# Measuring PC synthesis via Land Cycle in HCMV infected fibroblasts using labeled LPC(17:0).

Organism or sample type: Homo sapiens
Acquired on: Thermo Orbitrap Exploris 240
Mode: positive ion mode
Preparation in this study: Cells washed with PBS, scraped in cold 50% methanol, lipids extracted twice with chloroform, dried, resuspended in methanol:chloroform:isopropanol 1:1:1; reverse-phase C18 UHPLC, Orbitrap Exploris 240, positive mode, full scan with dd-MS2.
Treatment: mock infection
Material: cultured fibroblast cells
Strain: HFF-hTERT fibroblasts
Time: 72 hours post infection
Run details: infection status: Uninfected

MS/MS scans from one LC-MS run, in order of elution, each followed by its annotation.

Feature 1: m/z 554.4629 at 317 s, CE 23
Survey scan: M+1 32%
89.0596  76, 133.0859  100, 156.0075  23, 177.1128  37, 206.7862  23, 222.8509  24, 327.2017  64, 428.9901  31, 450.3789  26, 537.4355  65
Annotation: The ion is C29H64NO8+. Confidence 0.99.
Peak assignments: 327.2017 C14H31O8+; 450.3789 C24H52NO6+; 537.4355 C29H61O8+

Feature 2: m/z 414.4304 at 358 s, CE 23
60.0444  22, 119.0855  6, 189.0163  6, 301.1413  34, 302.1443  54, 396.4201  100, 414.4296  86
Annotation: The ion is C26H56NO2+. Confidence 0.98.
Peak assignments: 60.0444 C2H6NO+; 396.4201 C26H54NO+; 414.4296 C26H56NO2+ precursor
Possible structures for C26H52O2 [M+NH4]+ (probability): 0.18 hexacosanoate, CCCCCCCCCCCCCCCCCCCCCCCCCC(=O)O; 0.82 something else

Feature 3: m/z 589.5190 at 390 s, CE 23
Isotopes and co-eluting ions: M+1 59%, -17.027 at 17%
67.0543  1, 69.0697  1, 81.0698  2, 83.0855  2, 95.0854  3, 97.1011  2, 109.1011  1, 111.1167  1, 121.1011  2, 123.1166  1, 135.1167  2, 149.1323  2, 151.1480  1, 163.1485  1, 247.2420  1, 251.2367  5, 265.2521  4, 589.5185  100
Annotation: The ion is C38H69O4+. Confidence 0.99.
Peak assignments: 67.0543 C5H7+; 69.0697 C5H9+; 81.0698 C6H9+; 83.0855 C6H11+; 95.0854 C7H11+; 97.1011 C7H13+; 109.1011 C8H13+; 111.1167 C8H15+; 121.1011 C9H13+; 123.1166 C9H15+; 135.1167 C10H15+; 149.1323 C11H17+; 151.1480 C11H19+; 163.1485 C12H19+; 247.2420 C18H31+; 251.2367 C17H31O+; 265.2521 C18H33O+; 589.5185 C38H69O4+ precursor

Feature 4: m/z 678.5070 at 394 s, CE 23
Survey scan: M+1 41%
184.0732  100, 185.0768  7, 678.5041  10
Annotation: Lipid PC 28:0 (C36H72NO8P, [M+H]+); chains and positions are not fixed. Confidence 1.00.
Peak assignments: 184.0732 C5H15NO4P+; 678.5041 C36H73NO8P+ precursor

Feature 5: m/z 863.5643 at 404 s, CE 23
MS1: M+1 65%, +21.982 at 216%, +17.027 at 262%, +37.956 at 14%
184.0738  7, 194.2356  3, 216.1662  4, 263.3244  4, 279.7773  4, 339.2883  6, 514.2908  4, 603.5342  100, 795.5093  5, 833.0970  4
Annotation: C45H84O13P+; most likely C45H83O13P as [M+H]+. No structure assigned. Likely class: Glycerophospholipids. Confidence 0.93.
Peak assignments: 339.2883 C21H39O3+; 603.5342 C39H71O4+

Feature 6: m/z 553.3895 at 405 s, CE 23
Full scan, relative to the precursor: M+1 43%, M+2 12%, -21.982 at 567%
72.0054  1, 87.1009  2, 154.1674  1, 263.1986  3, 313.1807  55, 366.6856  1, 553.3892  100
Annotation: C30H58NaO5S+; most likely C30H58O5S as [M+Na]+. No structure assigned. Likely class: Carboxylic acids and derivatives. This ion alone may not settle the call. Confidence 0.93.
Peak assignments: 263.1986 C15H28NaO2+; 313.1807 C15H30NaO3S+; 553.3892 C30H58NaO5S+ precursor

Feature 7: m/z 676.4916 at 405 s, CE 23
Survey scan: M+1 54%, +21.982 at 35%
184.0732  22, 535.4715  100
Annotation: The ion is C36H71NO8P+. Confidence 0.99.
Peak assignments: 184.0732 C5H15NO4P+; 535.4715 C34H63O4+

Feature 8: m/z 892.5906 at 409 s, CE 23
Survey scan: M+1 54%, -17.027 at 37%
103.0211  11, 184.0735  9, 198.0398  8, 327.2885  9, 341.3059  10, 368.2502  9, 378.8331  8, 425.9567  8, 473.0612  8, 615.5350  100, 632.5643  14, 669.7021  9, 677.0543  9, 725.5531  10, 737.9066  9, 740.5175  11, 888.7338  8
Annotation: PI 37:3, C46H83O13P, [M+NH4]+; phosphatidylinositol by its class-specific fragments.
Peak assignments: 198.0398 C8H8NO5+; 327.2885 C20H39O3+; 341.3059 C21H41O3+; 615.5350 C40H71O4+

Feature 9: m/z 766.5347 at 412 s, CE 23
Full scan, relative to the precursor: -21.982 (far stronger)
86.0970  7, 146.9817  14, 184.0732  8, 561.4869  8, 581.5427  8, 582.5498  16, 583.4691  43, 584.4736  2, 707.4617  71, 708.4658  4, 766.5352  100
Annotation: The ion is C41H78NNaO8P+. Confidence 0.98.
Peak assignments: 86.0970 C5H12N+; 146.9817 C2H5NaO4P+; 561.4869 C36H65O4+; 707.4617 C38H69NaO8P+; 766.5352 C41H78NNaO8P+ precursor

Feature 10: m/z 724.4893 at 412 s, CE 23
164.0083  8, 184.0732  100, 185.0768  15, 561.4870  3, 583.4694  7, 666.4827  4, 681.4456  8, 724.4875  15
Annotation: The ion is C38H72NNaO8P+. Likely class: Glycerophospholipids. Confidence 0.96.
Peak assignments: 164.0083 C2H8NNaO4P+; 583.4694 C36H64NaO4+; 681.4456 C36H67NaO8P+; 724.4875 C38H72NNaO8P+ precursor

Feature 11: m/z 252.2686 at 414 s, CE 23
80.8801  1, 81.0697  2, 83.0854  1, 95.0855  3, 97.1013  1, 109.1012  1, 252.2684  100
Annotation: The ion is C17H34N+. Confidence 1.00.
Peak assignments: 81.0697 C6H9+; 83.0854 C6H11+; 95.0855 C7H11+; 97.1013 C7H13+; 109.1012 C8H13+; 252.2684 C17H34N+ precursor

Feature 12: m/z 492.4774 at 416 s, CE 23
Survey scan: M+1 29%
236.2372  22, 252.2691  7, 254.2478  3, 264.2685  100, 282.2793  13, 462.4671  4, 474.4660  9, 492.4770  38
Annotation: Lipid: Cer 18:1;O2/14:0 (C32H63NO3, [M+H-H2O]+). Double-bond positions are not determined.
Peak assignments: 236.2372 C16H30N+; 252.2691 C17H34N+; 264.2685 C18H34N+; 282.2793 C18H36NO+; 462.4671 C31H60NO+; 474.4660 C32H60NO+; 492.4770 C32H62NO2+ precursor
